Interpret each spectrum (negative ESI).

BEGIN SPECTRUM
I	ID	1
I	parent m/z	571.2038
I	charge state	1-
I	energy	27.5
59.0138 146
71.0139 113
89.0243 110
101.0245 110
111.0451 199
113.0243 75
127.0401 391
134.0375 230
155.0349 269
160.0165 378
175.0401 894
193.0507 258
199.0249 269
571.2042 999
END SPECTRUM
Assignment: Composition C26H35O14-; not identified further.
Assigned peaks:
  m/z 571.2042 C26H35O14- precursor
  m/z 199.0249 C8H7O6-
  m/z 193.0507 C10H9O4-
  m/z 175.0401 C10H7O3-
  m/z 155.0349 C7H7O4-
  m/z 134.0375 C8H6O2-•
  m/z 127.0401 C6H7O3-
  m/z 113.0243 C5H5O3-
  m/z 111.0451 C6H7O2-
  m/z 101.0245 C4H5O3-
  m/z 89.0243 C3H5O3-
  m/z 71.0139 C3H3O2-
  m/z 59.0138 C2H3O2-

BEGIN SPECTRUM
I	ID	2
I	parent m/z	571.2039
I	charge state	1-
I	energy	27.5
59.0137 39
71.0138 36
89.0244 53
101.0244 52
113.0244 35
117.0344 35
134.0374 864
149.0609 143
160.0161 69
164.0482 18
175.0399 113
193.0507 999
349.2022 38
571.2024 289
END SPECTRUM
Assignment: Ion C26H35O14-, likely [M-H]- of C26H36O14; structure open.
Assigned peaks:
  m/z 571.2024 C26H35O14- precursor
  m/z 193.0507 C10H9O4-
  m/z 175.0399 C10H7O3-
  m/z 149.0609 C9H9O2-
  m/z 134.0374 C8H6O2-•
  m/z 101.0244 C4H5O3-
  m/z 89.0244 C3H5O3-

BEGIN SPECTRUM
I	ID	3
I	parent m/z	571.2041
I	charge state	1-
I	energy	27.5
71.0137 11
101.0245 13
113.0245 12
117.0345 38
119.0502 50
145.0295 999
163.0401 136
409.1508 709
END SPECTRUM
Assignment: Ion C26H35O14-, likely [M-H]- of C26H36O14; structure open.
Assigned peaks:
  m/z 409.1508 C20H25O9-
  m/z 163.0401 C9H7O3-
  m/z 145.0295 C9H5O2-
  m/z 119.0502 C8H7O-

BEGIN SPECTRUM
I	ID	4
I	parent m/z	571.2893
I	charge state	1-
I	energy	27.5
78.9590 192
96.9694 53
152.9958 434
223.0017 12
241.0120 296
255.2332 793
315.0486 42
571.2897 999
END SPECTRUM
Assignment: Level 3: LPI 16:0 | C25H49O12P | [M-H]-.
Assigned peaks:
  m/z 571.2897 C25H48O12P- precursor
  m/z 315.0486 C9H16O10P-
  m/z 255.2332 C16H31O2-
  m/z 241.0120 C6H10O8P-
  m/z 152.9958 C3H6O5P-
  m/z 96.9694 H2O4P-
  m/z 78.9590 O3P-

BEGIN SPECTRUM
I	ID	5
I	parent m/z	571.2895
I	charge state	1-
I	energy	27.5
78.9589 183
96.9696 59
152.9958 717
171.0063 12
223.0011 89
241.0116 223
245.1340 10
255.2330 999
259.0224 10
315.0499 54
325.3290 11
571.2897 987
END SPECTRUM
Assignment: LPI 16:0, C25H49O12P, [M-H]-; lysophosphatidylinositol by its class-specific fragments.
Assigned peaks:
  m/z 571.2897 C25H48O12P- precursor
  m/z 315.0499 C9H16O10P-
  m/z 255.2330 C16H31O2-
  m/z 241.0116 C6H10O8P-
  m/z 223.0011 C6H8O7P-
  m/z 152.9958 C3H6O5P-
  m/z 96.9696 H2O4P-
  m/z 78.9589 O3P-

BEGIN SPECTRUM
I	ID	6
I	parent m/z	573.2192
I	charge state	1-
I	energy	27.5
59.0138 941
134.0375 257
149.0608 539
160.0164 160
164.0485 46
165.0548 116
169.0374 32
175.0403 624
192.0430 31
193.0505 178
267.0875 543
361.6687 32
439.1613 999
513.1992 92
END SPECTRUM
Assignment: Composition C26H37O14-; not identified further.
Assigned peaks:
  m/z 513.1992 C24H33O12- (loss of C2H4O2)
  m/z 439.1613 C21H27O10-
  m/z 267.0875 C13H15O6-
  m/z 193.0505 C10H9O4-
  m/z 175.0403 C10H7O3-
  m/z 149.0608 C9H9O2-
  m/z 134.0375 C8H6O2-•
  m/z 59.0138 C2H3O2-

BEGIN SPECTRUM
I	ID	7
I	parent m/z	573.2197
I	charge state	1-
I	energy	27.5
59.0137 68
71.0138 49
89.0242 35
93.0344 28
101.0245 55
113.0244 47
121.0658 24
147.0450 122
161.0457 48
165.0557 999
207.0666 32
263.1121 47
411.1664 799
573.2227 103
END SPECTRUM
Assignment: Composition C26H37O14-; not identified further.
Assigned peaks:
  m/z 573.2227 C26H37O14- precursor
  m/z 411.1664 C20H27O9-
  m/z 165.0557 C9H9O3-
  m/z 161.0457 C6H9O5-
  m/z 147.0450 C9H7O2-
  m/z 113.0244 C5H5O3-
  m/z 101.0245 C4H5O3-
  m/z 71.0138 C3H3O2-
  m/z 59.0137 C2H3O2-

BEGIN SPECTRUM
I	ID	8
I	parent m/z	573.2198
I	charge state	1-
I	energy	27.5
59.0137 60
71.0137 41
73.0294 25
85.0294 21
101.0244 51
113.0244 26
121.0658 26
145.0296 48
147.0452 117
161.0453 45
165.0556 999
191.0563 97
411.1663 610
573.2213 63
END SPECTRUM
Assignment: Ion C26H37O14-, likely [M-H]- of C26H38O14; structure open.
Assigned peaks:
  m/z 573.2213 C26H37O14- precursor
  m/z 411.1663 C20H27O9-
  m/z 191.0563 C7H11O6-
  m/z 165.0556 C9H9O3-
  m/z 161.0453 C6H9O5-
  m/z 147.0452 C9H7O2-
  m/z 145.0296 C9H5O2-
  m/z 101.0244 C4H5O3-
  m/z 71.0137 C3H3O2-
  m/z 59.0137 C2H3O2-

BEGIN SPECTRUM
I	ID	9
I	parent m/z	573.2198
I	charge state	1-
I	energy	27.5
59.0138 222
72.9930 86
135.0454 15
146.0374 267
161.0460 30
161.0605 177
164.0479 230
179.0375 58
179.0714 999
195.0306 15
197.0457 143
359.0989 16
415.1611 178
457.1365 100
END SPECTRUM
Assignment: Composition C26H37O14-; not identified further.
Assigned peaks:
  m/z 457.1365 C20H25O12-
  m/z 415.1611 C19H27O10-
  m/z 197.0457 C9H9O5-
  m/z 179.0714 C10H11O3-
  m/z 164.0479 C9H8O3-•
  m/z 161.0605 C10H9O2-
  m/z 146.0374 C9H6O2-•
  m/z 72.9930 C2HO3-
  m/z 59.0138 C2H3O2-

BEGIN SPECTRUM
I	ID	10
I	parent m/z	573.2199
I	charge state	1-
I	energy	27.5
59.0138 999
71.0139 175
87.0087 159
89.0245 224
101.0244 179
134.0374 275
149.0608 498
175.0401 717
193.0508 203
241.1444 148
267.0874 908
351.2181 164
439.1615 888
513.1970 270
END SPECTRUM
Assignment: Composition C26H37O14-; not identified further.
Assigned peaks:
  m/z 513.1970 C24H33O12- (loss of C2H4O2)
  m/z 439.1615 C21H27O10-
  m/z 351.2181 C20H31O5-
  m/z 267.0874 C13H15O6-
  m/z 241.1444 C13H21O4-
  m/z 193.0508 C10H9O4-
  m/z 175.0401 C10H7O3-
  m/z 149.0608 C9H9O2-
  m/z 134.0374 C8H6O2-•
  m/z 101.0244 C4H5O3-
  m/z 89.0245 C3H5O3-
  m/z 87.0087 C3H3O3-
  m/z 71.0139 C3H3O2-
  m/z 59.0138 C2H3O2-

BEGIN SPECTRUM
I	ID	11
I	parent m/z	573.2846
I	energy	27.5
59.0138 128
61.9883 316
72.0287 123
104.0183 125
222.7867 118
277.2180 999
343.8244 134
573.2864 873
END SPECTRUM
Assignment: Not annotated.

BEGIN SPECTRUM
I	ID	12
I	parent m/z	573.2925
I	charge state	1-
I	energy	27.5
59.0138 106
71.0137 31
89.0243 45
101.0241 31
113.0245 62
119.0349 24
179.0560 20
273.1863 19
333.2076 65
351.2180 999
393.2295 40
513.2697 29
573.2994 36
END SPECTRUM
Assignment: Ion C28H45O12-, likely [M+CH3COO]- of C26H42O10; structure open. Likely class: Prenol lipids.
Assigned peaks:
  m/z 393.2295 C22H33O6-
  m/z 351.2180 C20H31O5-
  m/z 333.2076 C20H29O4-
  m/z 113.0245 C5H5O3-
  m/z 89.0243 C3H5O3-
  m/z 59.0138 C2H3O2-

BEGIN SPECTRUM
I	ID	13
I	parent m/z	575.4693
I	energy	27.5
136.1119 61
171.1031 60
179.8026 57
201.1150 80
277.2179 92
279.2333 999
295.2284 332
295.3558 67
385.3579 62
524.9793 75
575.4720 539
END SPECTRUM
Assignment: No annotation.

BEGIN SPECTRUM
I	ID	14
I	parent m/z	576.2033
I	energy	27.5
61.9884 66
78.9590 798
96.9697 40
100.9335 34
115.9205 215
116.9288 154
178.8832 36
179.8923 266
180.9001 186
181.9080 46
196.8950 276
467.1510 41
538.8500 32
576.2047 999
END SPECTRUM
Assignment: No annotation.

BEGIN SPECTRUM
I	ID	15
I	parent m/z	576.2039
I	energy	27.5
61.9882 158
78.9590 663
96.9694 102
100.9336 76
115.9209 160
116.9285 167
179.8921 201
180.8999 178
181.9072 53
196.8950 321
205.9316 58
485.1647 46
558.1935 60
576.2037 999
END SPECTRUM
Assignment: Unknown.

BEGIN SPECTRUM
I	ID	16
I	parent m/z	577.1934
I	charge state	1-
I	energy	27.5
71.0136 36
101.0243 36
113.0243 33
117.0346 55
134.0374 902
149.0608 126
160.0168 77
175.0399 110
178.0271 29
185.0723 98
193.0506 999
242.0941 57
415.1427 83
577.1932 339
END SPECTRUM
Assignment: Ion C28H33O13-, likely [M-H]- of C28H34O13; structure open.
Assigned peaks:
  m/z 577.1932 C28H33O13- precursor
  m/z 193.0506 C10H9O4-
  m/z 175.0399 C10H7O3-
  m/z 149.0608 C9H9O2-
  m/z 134.0374 C8H6O2-•
  m/z 117.0346 C8H5O-

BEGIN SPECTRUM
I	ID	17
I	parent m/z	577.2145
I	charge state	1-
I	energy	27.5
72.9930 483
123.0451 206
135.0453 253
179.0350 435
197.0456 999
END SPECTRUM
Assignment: The ion is best explained as C25H37O15-.
Assigned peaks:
  m/z 197.0456 C9H9O5-
  m/z 179.0350 C9H7O4-
  m/z 135.0453 C8H7O2-
  m/z 123.0451 C7H7O2-
  m/z 72.9930 C2HO3-

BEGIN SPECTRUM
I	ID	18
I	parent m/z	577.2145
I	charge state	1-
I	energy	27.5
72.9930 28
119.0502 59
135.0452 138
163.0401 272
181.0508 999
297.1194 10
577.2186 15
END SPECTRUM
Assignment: Best ion formula, uncertain: C25H37O15-.
Assigned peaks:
  m/z 577.2186 C25H37O15- precursor
  m/z 181.0508 C9H9O4-
  m/z 163.0401 C9H7O3-
  m/z 135.0452 C8H7O2-
  m/z 119.0502 C8H7O-

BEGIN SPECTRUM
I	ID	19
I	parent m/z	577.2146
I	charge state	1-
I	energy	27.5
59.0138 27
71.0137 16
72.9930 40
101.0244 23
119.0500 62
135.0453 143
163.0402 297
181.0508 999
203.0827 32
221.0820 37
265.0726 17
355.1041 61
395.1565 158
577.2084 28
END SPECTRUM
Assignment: Best ion formula, uncertain: C25H37O15-.
Assigned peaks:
  m/z 577.2084 C25H37O15- precursor
  m/z 395.1565 C16H27O11-
  m/z 355.1041 C16H19O9-
  m/z 181.0508 C9H9O4-
  m/z 163.0402 C9H7O3-
  m/z 135.0453 C8H7O2-
  m/z 119.0500 C8H7O-
  m/z 72.9930 C2HO3-

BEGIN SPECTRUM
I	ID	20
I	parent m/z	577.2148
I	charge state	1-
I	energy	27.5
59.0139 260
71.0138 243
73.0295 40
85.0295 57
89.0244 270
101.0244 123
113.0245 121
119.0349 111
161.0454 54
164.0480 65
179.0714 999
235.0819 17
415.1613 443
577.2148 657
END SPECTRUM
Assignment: Ion C25H37O15-, likely [M-H]- of C25H38O15; structure open.
Assigned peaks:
  m/z 577.2148 C25H37O15- precursor
  m/z 415.1613 C19H27O10-
  m/z 179.0714 C10H11O3-
  m/z 161.0454 C6H9O5-
  m/z 119.0349 C4H7O4-
  m/z 113.0245 C5H5O3-
  m/z 101.0244 C4H5O3-
  m/z 89.0244 C3H5O3-
  m/z 85.0295 C4H5O2-
  m/z 73.0295 C3H5O2-
  m/z 71.0138 C3H3O2-
  m/z 59.0139 C2H3O2-

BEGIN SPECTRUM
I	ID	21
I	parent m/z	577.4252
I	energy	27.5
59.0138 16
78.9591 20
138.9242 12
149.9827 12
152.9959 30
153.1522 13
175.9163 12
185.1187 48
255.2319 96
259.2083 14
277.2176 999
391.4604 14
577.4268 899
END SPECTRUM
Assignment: Not annotated.

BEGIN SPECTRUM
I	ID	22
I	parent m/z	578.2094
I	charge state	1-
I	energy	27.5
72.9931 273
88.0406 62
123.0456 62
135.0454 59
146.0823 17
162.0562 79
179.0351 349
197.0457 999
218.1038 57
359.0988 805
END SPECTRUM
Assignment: The ion is best explained as C24H36NO15-.
Assigned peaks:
  m/z 359.0988 C15H19O10-
  m/z 218.1038 C9H16NO5-
  m/z 197.0457 C9H9O5-
  m/z 179.0351 C9H7O4-
  m/z 162.0562 C9H8NO2-
  m/z 135.0454 C8H7O2-
  m/z 123.0456 C7H7O2-
  m/z 88.0406 C3H6NO2-
  m/z 72.9931 C2HO3-

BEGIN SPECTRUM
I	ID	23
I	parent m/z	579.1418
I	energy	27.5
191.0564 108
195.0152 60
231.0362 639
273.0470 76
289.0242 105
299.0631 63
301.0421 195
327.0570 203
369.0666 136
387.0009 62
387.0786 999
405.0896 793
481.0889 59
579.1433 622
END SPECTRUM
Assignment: Unassigned.

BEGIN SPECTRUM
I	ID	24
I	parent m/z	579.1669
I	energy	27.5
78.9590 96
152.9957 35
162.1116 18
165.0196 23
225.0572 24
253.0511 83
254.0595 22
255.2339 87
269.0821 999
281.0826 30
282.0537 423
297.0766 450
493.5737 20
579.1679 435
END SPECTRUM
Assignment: Unassigned.

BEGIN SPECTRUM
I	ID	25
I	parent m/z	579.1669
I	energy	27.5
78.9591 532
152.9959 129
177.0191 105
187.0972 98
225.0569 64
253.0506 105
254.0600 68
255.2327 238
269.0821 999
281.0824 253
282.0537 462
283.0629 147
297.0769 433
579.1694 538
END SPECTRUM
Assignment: Unassigned.

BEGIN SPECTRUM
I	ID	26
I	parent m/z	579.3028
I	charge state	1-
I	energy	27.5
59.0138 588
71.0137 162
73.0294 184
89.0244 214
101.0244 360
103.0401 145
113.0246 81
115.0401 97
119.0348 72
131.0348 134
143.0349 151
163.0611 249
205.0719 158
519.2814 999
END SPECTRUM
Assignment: Composition C27H47O13-; not identified further.
Assigned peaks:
  m/z 519.2814 C25H43O11- (loss of C2H4O2)
  m/z 205.0719 C8H13O6-
  m/z 163.0611 C6H11O5-
  m/z 143.0349 C6H7O4-
  m/z 131.0348 C5H7O4-
  m/z 119.0348 C4H7O4-
  m/z 115.0401 C5H7O3-
  m/z 113.0246 C5H5O3-
  m/z 103.0401 C4H7O3-
  m/z 101.0244 C4H5O3-
  m/z 89.0244 C3H5O3-
  m/z 73.0294 C3H5O2-
  m/z 71.0137 C3H3O2-
  m/z 59.0138 C2H3O2-

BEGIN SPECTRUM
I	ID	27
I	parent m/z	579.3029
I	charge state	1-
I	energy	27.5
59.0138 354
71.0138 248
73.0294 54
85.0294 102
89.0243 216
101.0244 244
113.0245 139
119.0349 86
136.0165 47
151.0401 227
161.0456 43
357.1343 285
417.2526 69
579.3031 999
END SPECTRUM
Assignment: Ion C27H47O13-, likely [M-H]- of C27H48O13; structure open.
Assigned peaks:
  m/z 579.3031 C27H47O13- precursor
  m/z 161.0456 C6H9O5-
  m/z 151.0401 C8H7O3-
  m/z 136.0165 C7H4O3-•
  m/z 119.0349 C4H7O4-
  m/z 113.0245 C5H5O3-
  m/z 101.0244 C4H5O3-
  m/z 89.0243 C3H5O3-
  m/z 85.0294 C4H5O2-
  m/z 73.0294 C3H5O2-
  m/z 71.0138 C3H3O2-
  m/z 59.0138 C2H3O2-

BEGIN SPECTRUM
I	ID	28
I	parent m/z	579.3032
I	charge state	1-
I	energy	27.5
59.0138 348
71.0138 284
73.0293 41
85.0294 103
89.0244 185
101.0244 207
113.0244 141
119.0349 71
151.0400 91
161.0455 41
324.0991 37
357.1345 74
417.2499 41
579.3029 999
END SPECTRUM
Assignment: Ion C27H47O13-, likely [M-H]- of C27H48O13; structure open.
Assigned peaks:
  m/z 579.3029 C27H47O13- precursor
  m/z 417.2499 C21H37O8-
  m/z 161.0455 C6H9O5-
  m/z 151.0400 C8H7O3-
  m/z 119.0349 C4H7O4-
  m/z 113.0244 C5H5O3-
  m/z 101.0244 C4H5O3-
  m/z 89.0244 C3H5O3-
  m/z 85.0294 C4H5O2-
  m/z 73.0293 C3H5O2-
  m/z 71.0138 C3H3O2-
  m/z 59.0138 C2H3O2-

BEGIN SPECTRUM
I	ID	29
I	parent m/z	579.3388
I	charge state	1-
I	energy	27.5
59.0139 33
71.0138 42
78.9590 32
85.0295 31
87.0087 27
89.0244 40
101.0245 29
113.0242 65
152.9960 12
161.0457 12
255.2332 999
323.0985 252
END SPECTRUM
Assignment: Composition C28H51O12-; not identified further.
Assigned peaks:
  m/z 323.0985 C12H19O10-
  m/z 255.2332 C16H31O2-
  m/z 113.0242 C5H5O3-
  m/z 89.0244 C3H5O3-
  m/z 71.0138 C3H3O2-

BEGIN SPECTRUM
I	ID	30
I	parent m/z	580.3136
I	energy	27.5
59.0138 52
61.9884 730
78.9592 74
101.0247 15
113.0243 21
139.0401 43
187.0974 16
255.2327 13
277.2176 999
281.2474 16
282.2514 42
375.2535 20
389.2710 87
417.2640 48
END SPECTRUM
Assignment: Unassigned.

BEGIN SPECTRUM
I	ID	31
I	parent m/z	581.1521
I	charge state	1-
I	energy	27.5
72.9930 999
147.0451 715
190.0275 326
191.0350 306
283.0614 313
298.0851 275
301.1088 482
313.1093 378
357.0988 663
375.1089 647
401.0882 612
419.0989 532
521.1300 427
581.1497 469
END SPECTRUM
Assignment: Composition C26H29O15-; not identified further.
Assigned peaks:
  m/z 581.1497 C26H29O15- precursor
  m/z 521.1300 C24H25O13- (loss of C2H4O2)
  m/z 419.0989 C20H19O10-
  m/z 401.0882 C20H17O9-
  m/z 375.1089 C19H19O8-
  m/z 357.0988 C19H17O7-
  m/z 313.1093 C18H17O5-
  m/z 301.1088 C17H17O5-
  m/z 298.0851 C17H14O5-•
  m/z 283.0614 C16H11O5-
  m/z 191.0350 C10H7O4-
  m/z 190.0275 C10H6O4-•
  m/z 147.0451 C9H7O2-
  m/z 72.9930 C2HO3-

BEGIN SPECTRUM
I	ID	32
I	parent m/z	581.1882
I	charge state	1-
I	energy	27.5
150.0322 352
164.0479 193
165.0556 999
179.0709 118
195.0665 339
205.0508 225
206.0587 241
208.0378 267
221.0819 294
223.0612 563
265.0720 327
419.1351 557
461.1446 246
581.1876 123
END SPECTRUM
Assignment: Composition C27H33O14-; not identified further.
Assigned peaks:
  m/z 581.1876 C27H33O14- precursor
  m/z 461.1446 C23H25O10-
  m/z 419.1351 C21H23O9-
  m/z 265.0720 C13H13O6-
  m/z 223.0612 C11H11O5-
  m/z 221.0819 C12H13O4-
  m/z 208.0378 C10H8O5-•
  m/z 206.0587 C11H10O4-•
  m/z 205.0508 C11H9O4-
  m/z 195.0665 C10H11O4-
  m/z 179.0709 C10H11O3-
  m/z 165.0556 C9H9O3-
  m/z 164.0479 C9H8O3-•
  m/z 150.0322 C8H6O3-•

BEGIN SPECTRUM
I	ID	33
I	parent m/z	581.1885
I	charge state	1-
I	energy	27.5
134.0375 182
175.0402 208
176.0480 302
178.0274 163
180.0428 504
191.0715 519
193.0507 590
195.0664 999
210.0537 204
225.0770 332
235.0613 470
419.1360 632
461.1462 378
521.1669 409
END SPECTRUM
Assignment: Composition C27H33O14-; not identified further.
Assigned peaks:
  m/z 521.1669 C25H29O12- (loss of C2H4O2)
  m/z 461.1462 C23H25O10-
  m/z 419.1360 C21H23O9-
  m/z 235.0613 C12H11O5-
  m/z 225.0770 C11H13O5-
  m/z 210.0537 C10H10O5-•
  m/z 195.0664 C10H11O4-
  m/z 193.0507 C10H9O4-
  m/z 191.0715 C11H11O3-
  m/z 180.0428 C9H8O4-•
  m/z 178.0274 C9H6O4-•
  m/z 176.0480 C10H8O3-•
  m/z 175.0402 C10H7O3-
  m/z 134.0375 C8H6O2-•

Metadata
Species named by the depositors: Coptis chinensis
Acquired on: Q Exactive
Title: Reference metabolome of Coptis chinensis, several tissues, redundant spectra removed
